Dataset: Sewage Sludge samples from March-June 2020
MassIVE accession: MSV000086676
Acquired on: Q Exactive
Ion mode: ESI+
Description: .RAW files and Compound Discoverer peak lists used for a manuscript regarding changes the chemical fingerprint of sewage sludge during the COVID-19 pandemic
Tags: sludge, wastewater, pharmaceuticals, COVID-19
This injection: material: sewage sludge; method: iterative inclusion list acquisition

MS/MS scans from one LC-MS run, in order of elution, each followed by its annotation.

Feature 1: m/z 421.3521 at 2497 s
strong (>30%): 57.071 [C4H9+] 71.086 [C5H11+] 89.060 133.086 421.352 [precursor]
medium (5-30%): 85.102 [C6H13+] 177.112 239.149 [C10H23O6+]
weak (<5%): 69.071 73.066 [C4H9O+] 83.086 97.102 107.071 [C4H11O3+] 151.097 195.122 271.264 [C17H35O2+]
Interpretation: Likely formula C23H48O6 ([M+H]+, ion C23H49O6+). Confidence 0.98.
Possible structures for C23H48O6 [M+H]+ (probability): 2-[2-[2-[2-(2-tridecoxyethoxy)ethoxy]ethoxy]ethoxy]ethanol, CCCCCCCCCCCCCOCCOCCOCCOCCOCCO: 0.48; none of these: 0.52

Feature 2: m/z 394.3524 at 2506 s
strong (>30%): 57.071 [C4H9+] 71.086 [C5H11+] 89.060 133.086 377.326
medium (5-30%): 85.102 [C6H13+] 107.071 [C4H11O3+] 151.097 [C6H15O4+] 177.112 195.123 [C8H19O5+]
weak (<5%): 73.066 97.102
Interpretation: Likely formula C21H44O5 ([M+NH4]+, ion C21H48NO5+). Confidence 0.98.
Possible structures for C21H44O5 [M+NH4]+ (probability): 2-[2-[2-(2-tridecoxyethoxy)ethoxy]ethoxy]ethanol, CCCCCCCCCCCCCOCCOCCOCCOCCO: 0.30; 2-[2-[2-[2-(11-methyldodecoxy)ethoxy]ethoxy]ethoxy]ethanol, CC(C)CCCCCCCCCCOCCOCCOCCOCCO: 0.05; none of these: 0.65

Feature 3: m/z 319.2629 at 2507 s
strong (>30%): 113.060 [C6H9O2+]
medium (5-30%): 55.019 [C3H3O+] 55.055 [C4H7+] 67.055 [C5H7+] 69.034 [C4H5O+] 69.071 [C5H9+] 75.964 79.055 [C6H7+] 81.071 [C6H9+] 87.045 [C4H7O2+] 91.055 [C7H7+] 93.071 [C7H9+] 95.050 [C6H7O+] 95.086 [C7H11+] 105.071 [C8H9+] 109.102 [C8H13+] 119.086 [C9H11+] 121.101 [C9H13+] 131.086 [C10H11+] 132.987 135.117 [C10H15+] 145.101 [C11H13+] 147.116 167.809 170.876 210.802 245.228 [C18H29+ (loss of C3H6O2)] 319.262 [precursor]
Interpretation: Composition C21H35O2+; not identified further. Confidence 1.00.

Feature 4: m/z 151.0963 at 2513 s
strong (>30%): 89.060 [C4H9O2+ (loss of C2H6O2)]
medium (5-30%): 79.925 81.070 95.086 107.071 [C4H11O3+ (loss of C2H4O)] 117.989
Interpretation: Composition C6H15O4+; not identified further. May be an in-source fragment. Confidence 1.00.

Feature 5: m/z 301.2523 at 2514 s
strong (>30%): 67.055 [C5H7+] 81.034 [C5H5O+] 95.050 [C6H7O+]
medium (5-30%): 55.055 [C4H7+] 69.071 [C5H9+] 79.055 [C6H7+] 81.071 [C6H9+] 83.086 [C6H11+] 91.055 [C7H7+] 93.070 [C7H9+] 95.086 [C7H11+] 105.070 [C8H9+] 107.050 [C7H7O+] 107.086 [C8H11+] 109.102 [C8H13+] 117.070 [C9H9+] 119.086 [C9H11+] 121.065 [C8H9O+] 121.101 [C9H13+] 131.086 [C10H11+] 135.117 [C10H15+] 301.252 [precursor]
weak (<5%): 69.034 [C4H5O+] 109.065 [C7H9O+] 133.101 [C10H13+] 135.081 [C9H11O+] 145.101 [C11H13+] 283.242
Interpretation: Composition C21H33O+; not identified further. Confidence 0.99.
Possible structures (probability): 2-[(1E,8Z,11Z)-heptadeca-1,8,11-trienyl]furan, CCCCCC=CCC=CCCCCCC=Cc1ccco1 as [M+H]+: 0.44; 1,4-Epoxy-16-hydroxyheneicos-1,3,12,14-tetraene, CCCCCC(O)C=CC=CCCCCCCCc1ccco1 as [M+H-H2O]+: 0.09; none of these: 0.47

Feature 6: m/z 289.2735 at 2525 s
strong (>30%): 57.071 [C4H9+] 71.086 [C5H11+] 85.102 [C6H13+] 89.060 107.071 [C4H11O3+]
weak (<5%): 53.003 289.274 [precursor]
Interpretation: Likely formula C17H36O3 ([M+H]+, ion C17H37O3+). Confidence 1.00.
Possible structures for C17H36O3 [M+H]+ (probability): 2-(2-tridecoxyethoxy)ethanol, CCCCCCCCCCCCCOCCOCCO: 0.27; none of these: 0.73

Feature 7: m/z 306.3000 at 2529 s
strong (>30%): 57.071 [C4H9+] 71.086 [C5H11+] 89.060 107.071 [C4H11O3+] 289.274
medium (5-30%): 67.055 [C5H7+] 81.071 [C6H9+] 85.102 [C6H13+] 93.070 [C7H9+]
weak (<5%): 69.071 79.055 80.908 94.074 95.086 [C7H11+] 96.090 117.070 121.101 [C9H13+] 122.105 158.808 178.168 222.157
Interpretation: Likely formula C17H36O3 ([M+NH4]+, ion C17H40NO3+). Confidence 0.96.
Possible structures for C17H36O3 [M+NH4]+ (probability): 2-(2-tridecoxyethoxy)ethanol, CCCCCCCCCCCCCOCCOCCO: 0.16; none of these: 0.84

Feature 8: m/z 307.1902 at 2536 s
strong (>30%): 149.023 [C8H5O3+]
medium (5-30%): 50.013 57.071 [C4H9+] 71.086 [C5H11+] 75.924 85.102 [C6H13+] 92.010 107.071 [C4H11O3+] 148.911 170.810 241.975
Interpretation: Likely formula C18H26O4 ([M+H]+, ion C18H27O4+). Confidence 0.97.

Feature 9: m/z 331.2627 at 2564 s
strong (>30%): 57.071 [C4H9+] 67.055 [C5H7+] 71.086 [C5H11+] 81.071 [C6H9+] 85.102 [C6H13+] 95.086 [C7H11+] 109.102 [C8H13+] 239.236 313.274 331.263 [precursor]
medium (5-30%): 55.055 [C4H7+] 69.071 [C5H9+] 79.055 [C6H7+] 83.086 [C6H11+] 91.055 [C7H7+] 93.070 [C7H9+] 97.102 [C7H13+] 105.071 [C8H9+] 107.086 [C8H11+] 119.086 [C9H11+] 121.101 [C9H13+] 123.117 [C9H15+] 133.101 [C10H13+] 135.117 [C10H15+] 147.117 [C11H15+] 149.133 [C11H17+] 161.133 [C12H17+] 175.148 [C13H19+]
Interpretation: Composition C22H35O2+; not identified further. Confidence 0.99.

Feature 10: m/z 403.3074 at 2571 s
strong (>30%): 171.138 [C10H19O2+]
medium (5-30%): 57.071 [C4H9+] 71.086 [C5H11+] 73.029 [C3H5O2+] 89.060 133.086
weak (<5%): 85.101 87.045 93.067 177.112
Interpretation: Composition C22H43O6+; not identified further. Confidence 1.00.
Possible structures for C22H42O6 [M+H]+ (probability): Triethylene glycol bis(2-ethylhexanoate), CCCCC(CC)C(=O)OCCOCCOCCOC(=O)C(CC)CCCC: 0.45; CCCCC(CC)C(=O)OC(C)OCCOC(C)OC(=O)C(CC)CCCC: 0.03; Span 40, CCCCCCCCCCCCCCCC(=O)OCC(O)C1OCC(O)C1O: 0.03; CCCC(CCC)C(=O)OCCOCCOCCOC(=O)C(CCC)CCC (in silico): 0.03; none of these: 0.46

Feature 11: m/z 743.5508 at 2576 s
strong (>30%): 57.071 [C4H9+] 89.060 [C4H9O2+] 133.086 [C6H13O3+]
medium (5-30%): 71.086 [C5H11+] 73.066 [C4H9O+] 75.999 85.102 [C6H13+] 87.045 [C4H7O2+] 92.010 107.071 [C4H11O3+] 117.091 [C6H13O2+] 123.044 [C7H7O2+] 140.887 177.112 [C8H17O4+] 344.735
Interpretation: Composition C38H79O13+; not identified further. Confidence 0.98.

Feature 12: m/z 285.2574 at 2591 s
strong (>30%): 145.101 [C11H13+] 285.257 [precursor]
medium (5-30%): 55.055 [C4H7+] 57.071 [C4H9+] 67.055 [C5H7+] 83.086 [C6H11+] 91.055 [C7H7+] 92.009 92.014 93.071 [C7H9+] 95.086 [C7H11+] 105.070 [C8H9+] 109.102 [C8H13+] 119.086 [C9H11+] 131.086 [C10H11+] 133.101 [C10H13+] 159.117 [C12H15+] 173.133 [C13H17+] 187.148 [C14H19+ (loss of C7H14)]
weak (<5%): 74.104 112.950
Interpretation: Composition C21H33+; not identified further. Confidence 0.99.

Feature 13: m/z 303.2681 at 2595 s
strong (>30%): 67.055 [C5H7+] 69.071 [C5H9+] 81.034 [C5H5O+] 81.071 [C6H9+] 93.070 [C7H9+] 95.086 [C7H11+] 303.268 [precursor]
medium (5-30%): 55.055 [C4H7+] 57.071 [C4H9+] 79.055 [C6H7+] 83.086 [C6H11+] 91.055 [C7H7+] 95.050 [C6H7O+] 97.102 [C7H13+] 105.070 [C8H9+] 107.086 [C8H11+] 109.102 [C8H13+] 119.086 [C9H11+] 121.101 [C9H13+] 123.081 [C8H11O+] 131.086 [C10H11+] 133.101 [C10H13+] 135.117 [C10H15+] 145.101 [C11H13+] 147.117 [C11H15+] 159.117 [C12H15+] 173.132 285.257
Interpretation: Composition C21H35O+; not identified further. Confidence 1.00.
Possible structures for C21H34O [M+H]+ (probability): 2-[(8Z,11Z)-heptadeca-8,11-dienyl]furan, CCCCCC=CCC=CCCCCCCCc1ccco1: 0.11; none of these: 0.89

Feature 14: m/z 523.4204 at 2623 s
strong (>30%): 57.071 [C4H9+] 71.086 [C5H11+] 89.060 133.086
medium (5-30%): 73.066 [C4H9O+] 85.102 [C6H13+] 107.071 [C4H11O3+] 177.112 327.201 523.421 [precursor]
weak (<5%): 69.071 [C5H9+] 83.086 87.045 [C4H7O2+] 97.102 [C7H13+] 117.091 283.177 285.278 329.305 [C20H41O3+]
Interpretation: Likely formula C28H58O8 ([M+H]+, ion C28H59O8+). Confidence 0.98.
Possible structures for C28H58O8 [M+H]+ (probability): CCCCCCCCCCCCCCOCCOCCOCCOCCOCCOCCOCCO: 0.48; CCCCCCCCCCCC(C)COCCOCCOCCOCCOCCOCCOCCO (in silico): 0.03; none of these: 0.49

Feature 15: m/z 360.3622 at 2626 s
strong (>30%): 91.055 [C7H7+] 360.362 [precursor]
medium (5-30%): 58.066 [C3H8N+] 268.300
weak (<5%): 150.960 183.097 214.984 219.991
Interpretation: Cetalkonium, CCCCCCCCCCCCCCCC[N+](C)(C)Cc1ccccc1 or a close isomer (C25H46N, [M]+). Confidence 0.97.
Possible structures for C25H46N [M]+ (probability): Cetalkonium, CCCCCCCCCCCCCCCC[N+](C)(C)Cc1ccccc1: 0.97; none of these: 0.03

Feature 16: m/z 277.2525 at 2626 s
strong (>30%): 95.050 [C6H7O+] 277.252 [precursor]
medium (5-30%): 52.950 55.055 [C4H7+] 57.071 [C4H9+] 67.055 [C5H7+] 69.071 [C5H9+] 93.071 [C7H9+] 95.086 [C7H11+] 97.102 [C7H13+] 162.035
Interpretation: Composition C19H33O+; not identified further. Confidence 1.00.
Possible structures (probability): 1-(furan-2-yl)pentadecan-1-ol, CCCCCCCCCCCCCCC(O)c1ccco1 as [M+H-H2O]+: 0.08; 2-[(E)-pentadec-1-enyl]furan, CCCCCCCCCCCCCC=Cc1ccco1 as [M+H]+: 0.06; none of these: 0.86

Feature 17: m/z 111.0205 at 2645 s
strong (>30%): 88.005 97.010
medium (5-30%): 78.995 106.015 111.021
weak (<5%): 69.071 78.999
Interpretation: No annotation.

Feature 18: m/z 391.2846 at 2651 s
strong (>30%): 57.071 [C4H9+] 71.086 [C5H11+] 89.060
medium (5-30%): 85.102 [C6H13+] 107.071 [C4H11O3+] 133.086 177.112 195.123
weak (<5%): 69.071 73.066 83.086 97.102 149.024 151.097 [C6H15O4+] 285.279
Interpretation: Composition C24H39O4+; not identified further. Confidence 0.99.

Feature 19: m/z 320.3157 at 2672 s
strong (>30%): 57.071 [C4H9+] 71.086 [C5H11+] 85.102 [C6H13+] 89.060 107.071 [C4H11O3+] 303.289
weak (<5%): 69.071 92.013 170.869
Interpretation: Likely formula C18H38O3 ([M+NH4]+, ion C18H42NO3+). Confidence 0.94.
Possible structures for C18H38O3 [M+NH4]+ (probability): 2-(2-tetradecoxyethoxy)ethanol, CCCCCCCCCCCCCCOCCOCCO: 0.50; none of these: 0.50

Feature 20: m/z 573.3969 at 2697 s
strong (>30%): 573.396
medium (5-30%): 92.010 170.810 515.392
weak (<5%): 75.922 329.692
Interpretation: No confident match or formula.

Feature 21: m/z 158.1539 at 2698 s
strong (>30%): 158.154 [precursor]
medium (5-30%): 57.071 [C4H9+] 64.085 70.060 92.012 102.092 [C5H12NO+ (loss of C4H8)] 142.099
Interpretation: Likely formula C9H19NO ([M+H]+, ion C9H20NO+). Confidence 0.91.
Possible structures for C9H19NO [M+H]+ (probability): N,N-dibutylformamide, CCCCN(C=O)CCCC: 0.35; N-tert-butyl-2,2-dimethylpropanamide, CC(C)(C)NC(=O)C(C)(C)C: 0.05; none of these: 0.60

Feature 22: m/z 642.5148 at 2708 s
strong (>30%): 89.060 [C4H9O2+] 133.086 [C6H13O3+] 642.509
medium (5-30%): 57.071 [C4H9+] 71.086 [C5H11+] 72.974 73.066 [C4H9O+] 75.922 85.102 [C6H13+] 87.045 [C4H7O2+] 92.010 92.015 177.112 [C8H17O4+] 350.146 415.254 455.012 574.193 625.486
Interpretation: Likely formula C33H68O10 ([M+NH4]+, ion C33H72NO10+). Confidence 0.94.
Possible structures for C33H68O10 [M+NH4]+ (probability): CCCCCCCCCCCCCCCOCCOCCOCCOCCOCCOCCOCCOCCOCCO: 0.30; none of these: 0.70
